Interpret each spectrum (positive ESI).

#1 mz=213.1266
BIG PEAKS: 213.127 [C15H17O+ precursor] | MID-SIZE PEAKS: 145.063 [C10H9O+ (C5H8 lost)]	167.084 [C13H11+ (C2H6O lost)]	171.079 [C12H11O+ (C3H6 lost)]	183.083	184.085	198.103 | SMALL PEAKS: 153.067	185.095 [C13H13O+ (C2H4 lost)]	197.096 [C14H13O+ (CH4 lost)]
ID: The ion is C15H17O+. Estimated probability 1.00. Eluted at 362 s.

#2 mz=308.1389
BIG PEAKS: 134.059 [C8H8NO+ (C10H10N2O lost)] | MID-SIZE PEAKS: 257.065	266.070	275.076	308.140 [C18H18N3O2+ precursor] | SMALL PEAKS: 135.062	191.081	229.086	248.060	303.054
ID: C18H18N3O2+; most likely C18H17N3O2 as [M+H]+. No structure assigned. Estimated probability 0.96. Eluted at 283 s.
Ranked candidates for C18H17N3O2 [M+H]+: Anitrazafen, COc1ccc(-c2nnc(C)nc2-c2ccc(OC)cc2)cc1 (37%) | CNc1ccccc1C(=O)NCC(=O)c1c[nH]c2ccccc12 (in silico) (7%) | not listed (56%)

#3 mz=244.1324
BIG PEAKS: 188.070 [C11H10NO2+ (C4H8 lost)]	244.133 [C15H18NO2+ precursor] | MID-SIZE PEAKS: 189.073 | SMALL PEAKS: 134.058 [C8H8NO+ (C7H10O lost)]	160.076 [C10H10NO+ (C5H8O lost)]
ID: C15H18NO2+; most likely C15H17NO2 as [M+H]+. No structure assigned. Likely class: Quinolines and derivatives. Estimated probability 0.99. Eluted at 292 s.
Ranked candidates for C15H17NO2 [M+H]+: Cn1c(=O)c2c(c3ccccc31)OC(C)(C)CC2 (20%) | not listed (80%)

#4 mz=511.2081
BIG PEAKS: 267.100 | MID-SIZE PEAKS: 265.085 [C17H13O3+]	281.076 [C15H14NaO4+] | SMALL PEAKS: 251.069 [C16H11O3+]	266.087	268.100	280.125	282.082	509.157	509.320
ID: The ion is C30H32NaO6+. Estimated probability 0.94. Eluted at 382 s.

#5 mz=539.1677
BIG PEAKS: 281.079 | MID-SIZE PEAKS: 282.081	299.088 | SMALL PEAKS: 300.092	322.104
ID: The ion is C30H28NaO8+. Estimated probability 0.99. Eluted at 349 s.

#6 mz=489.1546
BIG PEAKS: 203.069 [C12H11O3+]	245.081 [C14H13O4+] | MID-SIZE PEAKS: 246.083 | SMALL PEAKS: 175.038 [C10H7O3+]	187.038	189.057	191.032 [C10H7O4+]	203.034 [C11H7O4+]	204.073	273.061
ID: The ion is C28H25O8+. Likely class: Coumarins and derivatives. Estimated probability 0.97. Eluted at 385 s.

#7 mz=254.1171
BIG PEAKS: 105.033 [C7H5O+ (C9H11NO lost)]	254.117 [C16H16NO2+ precursor] | SMALL PEAKS: 106.036
ID: The ion is C16H16NO2+. Estimated probability 0.98. Eluted at 266 s.

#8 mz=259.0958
BIG PEAKS: 259.095 [C15H15O4+ precursor] | MID-SIZE PEAKS: 227.069 [C14H11O3+ (CH4O lost)]	229.049 [C13H9O4+ (C2H6 lost)] | SMALL PEAKS: 201.052 [C12H9O3+ (C3H6O lost)]	203.032 [C11H7O4+ (C4H8 lost)]	213.053 [C13H9O3+ (C2H6O lost)]	229.082	230.052	243.065 [C14H11O4+ (CH4 lost)]	244.072
ID: The ion is C15H15O4+. Estimated probability 1.00. Eluted at 344 s.

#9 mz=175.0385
BIG PEAKS: 175.038 [C10H7O3+ precursor] | MID-SIZE PEAKS: 147.044 [C9H7O2+ (CO lost)] | SMALL PEAKS: 91.053 [C7H7+ (C3O3 lost)]	119.048 [C8H7O+ (C2O2 lost)]	148.050
ID: The ion is C10H7O3+. Estimated probability 1.00. Eluted at 328 s.

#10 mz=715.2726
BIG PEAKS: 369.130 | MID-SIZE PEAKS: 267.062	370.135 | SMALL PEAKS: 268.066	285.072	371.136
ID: The ion is C38H44NaO12+. Likely class: Coumarins and derivatives. Estimated probability 1.00. Eluted at 352 s.

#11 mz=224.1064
BIG PEAKS: 105.033 [C7H5O+ (C8H9N lost)]	224.106 [C15H14NO+ precursor] | SMALL PEAKS: 106.036
ID: The ion is C15H14NO+. Estimated probability 1.00. Eluted at 282 s.

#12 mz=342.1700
BIG PEAKS: 105.032 [C7H5O+]	324.159 [C20H22NO3+ (H2O lost)] | MID-SIZE PEAKS: 160.073	202.122 [C13H16NO+ (C7H8O3 lost)]	325.161 | SMALL PEAKS: 106.033	185.088	203.102	306.147 [C20H20NO2+ (2 H2O lost)]	324.095
ID: The ion is C20H24NO4+. Estimated probability 1.00. Eluted at 270 s.

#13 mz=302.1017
BIG PEAKS: 302.101 [C16H16NO5+ precursor] | MID-SIZE PEAKS: 272.056 [C14H10NO5+ (C2H6 lost)]	287.078 | SMALL PEAKS: 244.061 [C13H10NO4+ (C3H6O lost)]	258.074 [C14H12NO4+ (C2H4O lost)]	259.085	269.066	270.070	286.068 [C15H12NO5+ (CH4 lost)]	288.082
ID: C16H16NO5+; most likely C16H15NO5 as [M+H]+. No structure assigned. Estimated probability 0.97. Eluted at 296 s.
Ranked candidates for C16H15NO5 [M+H]+: Citpressine I, COc1cc(O)c2c(=O)c3ccc(O)c(OC)c3n(C)c2c1 (32%) | grandisine I, COc1cc(O)c2c(=O)c3ccc(OC)c(O)c3n(C)c2c1 (9%) | not listed (59%)

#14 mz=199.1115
BIG PEAKS: 199.112 [C14H15O+ precursor] | MID-SIZE PEAKS: 157.064 [C11H9O+ (C3H6 lost)]	171.080 [C12H11O+ (C2H4 lost)] | SMALL PEAKS: 129.069 [C10H9+ (C4H6O lost)]	143.084 [C11H11+ (C3H4O lost)]	158.070	169.064 [C12H9O+ (C2H6 lost)]	170.071	171.116 [C13H15+ (CO lost)]	184.088
ID: The ion is C14H15O+. Estimated probability 1.00. Eluted at 277 s.

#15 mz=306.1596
BIG PEAKS: 134.059 [C8H8NO+ (C11H12N2 lost)]	306.159 [C19H20N3O+ precursor] | MID-SIZE PEAKS: 247.124	275.118 [C18H15N2O+ (CH5N lost)] | SMALL PEAKS: 130.065 [C9H8N+ (C10H12N2O lost)]	135.065	171.091 [C11H11N2+ (C8H9NO lost)]	175.087 [C10H11N2O+ (C9H9N lost)]	189.102 [C11H13N2O+ (C8H7N lost)]	288.149 [C19H18N3+ (H2O lost)]
ID: C19H20N3O+; most likely C19H19N3O as [M+H]+. No structure assigned. Estimated probability 0.99. Eluted at 288 s.

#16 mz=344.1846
BIG PEAKS: 242.117 [C15H16NO2+ (C5H10O2 lost)]	344.186 [C20H26NO4+ precursor] | MID-SIZE PEAKS: 188.069 [C11H10NO2+ (C9H16O2 lost)]	189.053 [C11H9O3+ (C9H17NO lost)]	259.096 [C15H15O4+ (C5H11N lost)]	260.125 [C15H18NO3+ (C5H8O lost)] | SMALL PEAKS: 200.071 [C12H10NO2+ (C8H16O2 lost)]	224.108	231.103	243.120
ID: The ion is C20H26NO4+. Likely class: Quinolines and derivatives. Estimated probability 1.00. Eluted at 331 s.

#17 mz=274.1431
BIG PEAKS: 256.132 [C16H18NO2+ (H2O lost)] | MID-SIZE PEAKS: 224.105 [C15H14NO+ (CH6O2 lost)]	226.086 [C14H12NO2+ (C2H8O lost)]	229.075	257.135	272.091	274.141 [C16H20NO3+ precursor] | SMALL PEAKS: 202.088	210.089 [C14H12NO+ (C2H8O2 lost)]	227.090
ID: C16H20NO3+; most likely C16H19NO3 as [M+H]+. No structure assigned. Estimated probability 0.92. Eluted at 267 s.
Ranked candidates for C16H19NO3 [M+H]+: COc1c(C=CC(C)(C)O)c(=O)n(C)c2ccccc12 (30%) | not listed (70%)

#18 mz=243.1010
BIG PEAKS: 189.054 [C11H9O3+ (C4H6 lost)]	243.101 [C15H15O3+ precursor] | MID-SIZE PEAKS: 131.048 [C9H7O+ (C6H8O2 lost)]	173.059 [C11H9O2+ (C4H6O lost)]	201.053 [C12H9O3+ (C3H6 lost)] | SMALL PEAKS: 159.042	175.038 [C10H7O3+ (C5H8 lost)]	187.037 [C11H7O3+ (C4H8 lost)]	190.061	229.084 [C14H13O3+ (CH2 lost)]
ID: The ion is C15H15O3+. Likely class: Coumarins and derivatives. Estimated probability 1.00. Eluted at 325 s.

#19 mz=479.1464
BIG PEAKS: 251.068 | MID-SIZE PEAKS: 252.068	269.079	479.149 [C28H24NaO6+ precursor] | SMALL PEAKS: 266.072	270.078	303.061	371.108 [C27H15O2+ (CH9NaO4 lost)]	476.138	476.173
ID: The ion is C28H24NaO6+. Estimated probability 0.99. Eluted at 393 s.

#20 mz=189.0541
BIG PEAKS: 131.049 [C9H7O+ (C2H2O2 lost)]	189.054 [C11H9O3+ precursor] | SMALL PEAKS: 103.053	132.051	133.109	159.044 [C10H7O2+ (CH2O lost)]	161.059	163.048	183.062
ID: The ion is C11H9O3+. Estimated probability 1.00. Eluted at 380 s.
Ranked candidates for C11H10O4 [M+H-H2O]+: 8-(hydroxymethyl)-7-methoxy-2H-chromen-2-one, COc1ccc2ccc(=O)oc2c1CO (11%) | not listed (89%)

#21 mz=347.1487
BIG PEAKS: 245.081 [C14H13O4+ (C5H10O2 lost)]	329.139 [C19H21O5+ (H2O lost)] | MID-SIZE PEAKS: 175.039 [C10H7O3+ (C9H16O3 lost)]	227.070 [C14H11O3+ (C5H12O3 lost)]	330.144 | SMALL PEAKS: 191.031	228.074	229.086 [C14H13O3+ (C5H10O3 lost)]	246.086	347.147 [C19H23O6+ precursor]
ID: C19H23O6+; most likely C19H22O6 as [M+H]+. No structure assigned. Likely class: Coumarins and derivatives. Estimated probability 0.99. Eluted at 352 s.
Ranked candidates for C19H22O6 [M+H]+: CC(C)CC(=O)OC1C(O)c2c(ccc3ccc(=O)oc23)OC1(C)C (47%) | CCC(C)C(=O)OC1C(O)c2c(ccc3ccc(=O)oc23)OC1(C)C (8%) | CC(C)CC(=O)OC1c2c(ccc3ccc(=O)oc23)OC(C)(C)C1O (3%) | not listed (42%)

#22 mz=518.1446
BIG PEAKS: 274.071 [C14H12NO5+] | MID-SIZE PEAKS: 259.047	273.063	275.071 [C18H11O3+]	518.147 [C28H24NO9+ precursor] | SMALL PEAKS: 230.042	276.080	498.492	515.231	516.228
ID: C28H24NO9+; most likely C28H23NO9 as [M+H]+. No structure assigned. Likely class: Quinolines and derivatives. Estimated probability 0.93. Eluted at 310 s.
Ranked candidates for C28H23NO9 [M+H]+: COc1cc(O)c2c(=O)c3ccc(O)c(OC4c5c(ccc6ccc(=O)oc56)OC(C)(C)C4O)c3[nH]c2c1 (25%) | Cn1c2cc(O)cc(O)c2c(=O)c2ccc(O)c(OC3c4c(ccc5ccc(=O)oc45)OC(C)(C)C3O)c21 (in silico) (3%) | not listed (72%)

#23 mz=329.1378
BIG PEAKS: 227.070 [C14H11O3+ (C5H10O2 lost)]	245.080 [C14H13O4+ (C5H8O lost)]	329.139 [C19H21O5+ precursor] | MID-SIZE PEAKS: 175.038 [C10H7O3+ (C9H14O2 lost)]	246.084 | SMALL PEAKS: 85.065 [C5H9O+]	171.080 [C12H11O+ (C7H10O4 lost)]	199.074 [C13H11O2+ (C6H10O3 lost)]	217.086 [C13H13O3+ (C6H8O2 lost)]	228.074
ID: The ion is C19H21O5+. Estimated probability 1.00. Eluted at 353 s.
Ranked candidates for C19H22O6 [M+H-H2O]+: CC(C)CC(=O)OC1C(O)c2c(ccc3ccc(=O)oc23)OC1(C)C (13%) | not listed (87%)

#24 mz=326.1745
BIG PEAKS: 105.033 [C7H5O+]	187.111 [C13H15O+ (C7H9NO2 lost)]	308.164 [C20H22NO2+ (H2O lost)] | MID-SIZE PEAKS: 121.064 [C8H9O+]	205.123 [C13H17O2+ (C7H7NO lost)]	309.168	326.173 [C20H24NO3+ precursor] | SMALL PEAKS: 106.036	133.064	188.115
ID: The ion is C20H24NO3+. Estimated probability 1.00. Eluted at 322 s.

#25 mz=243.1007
BIG PEAKS: 243.101 [C15H15O3+ precursor] | MID-SIZE PEAKS: 131.048 [C9H7O+ (C6H8O2 lost)]	189.054 [C11H9O3+ (C4H6 lost)]	201.054 [C12H9O3+ (C3H6 lost)] | SMALL PEAKS: 159.042 [C10H7O2+ (C5H8O lost)]	173.059 [C11H9O2+ (C4H6O lost)]	175.038 [C10H7O3+ (C5H8 lost)]	187.038 [C11H7O3+ (C4H8 lost)]	190.058	213.053 [C13H9O3+ (C2H6 lost)]
ID: The ion is C15H15O3+. Likely class: Coumarins and derivatives. Estimated probability 1.00. Eluted at 362 s.

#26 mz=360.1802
BIG PEAKS: 240.102 [C15H14NO2+ (C5H12O3 lost)] | MID-SIZE PEAKS: 241.107	342.168 [C20H24NO4+ (H2O lost)] | SMALL PEAKS: 212.082	212.108	226.077	258.110 [C15H16NO3+ (C5H10O2 lost)]	343.179	358.145	358.166
ID: C20H26NO5+; most likely C20H25NO5 as [M+H]+. No structure assigned. Estimated probability 0.87. Eluted at 395 s.

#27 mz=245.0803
BIG PEAKS: 175.039 [C10H7O3+ (C4H6O lost)]	203.069 [C12H11O3+ (C2H2O lost)]	245.080 [C14H13O4+ precursor] | MID-SIZE PEAKS: 187.039 [C11H7O3+ (C3H6O lost)]	204.073 | SMALL PEAKS: 131.048 [C9H7O+ (C5H6O3 lost)]	147.045	189.055 [C11H9O3+ (C3H4O lost)]	217.085 [C13H13O3+ (CO lost)]	227.071 [C14H11O3+ (H2O lost)]
ID: The ion is C14H13O4+. Likely class: Coumarins and derivatives. Possibly formed in the source. Estimated probability 1.00. Eluted at 351 s.

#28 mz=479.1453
BIG PEAKS: 251.067 | MID-SIZE PEAKS: 252.071	269.077 [C14H14NaO4+]	477.187 | SMALL PEAKS: 229.084	257.065	266.071	275.073	303.053	371.105
ID: The ion is C28H24NaO6+. Estimated probability 0.98. Eluted at 345 s.

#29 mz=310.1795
BIG PEAKS: 105.032 [C7H5O+]	121.064 [C8H9O+ (C12H15NO lost)]	242.117 [C15H16NO2+ (C5H8 lost)]	310.182 [C20H24NO2+ precursor] | MID-SIZE PEAKS: 243.123 | SMALL PEAKS: 189.131	213.056	229.089	266.071	267.101
ID: The ion is C20H24NO2+. Likely class: Benzene and substituted derivatives. Estimated probability 1.00. Eluted at 397 s.

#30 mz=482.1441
BIG PEAKS: 244.060 [C13H10NO4+]	272.055 [C14H10NO5+]	482.145 [C25H24NO9+ precursor] | MID-SIZE PEAKS: 273.060 | SMALL PEAKS: 201.044	245.064	274.066	275.078	464.138	465.137
ID: C25H24NO9+; most likely C25H23NO9 as [M+H]+. No structure assigned. Likely class: Benzodioxanes. Estimated probability 0.96. Eluted at 313 s.

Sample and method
Organism: Citrus sinensis
MS platform: maXis 4G
Study design: Ethanol extracts of sweet orange (Citrus sinensis) trees from Florida orchards were profiled by LC-MS to study citrus greening (HLB). Trees classed as survivors, sick or non-survivors were sampled across groves, rootstocks and scions, in leaf, budwood and root tissue over two years.
Preparation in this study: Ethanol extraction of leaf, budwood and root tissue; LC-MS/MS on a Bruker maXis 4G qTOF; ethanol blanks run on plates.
Disease rating: 4.5
Extract: ethanol
Health: Sick
Strain: Ruby Red scion
Material: Roots
Genotype: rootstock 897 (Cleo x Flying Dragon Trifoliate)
Setting: orchard grove
Data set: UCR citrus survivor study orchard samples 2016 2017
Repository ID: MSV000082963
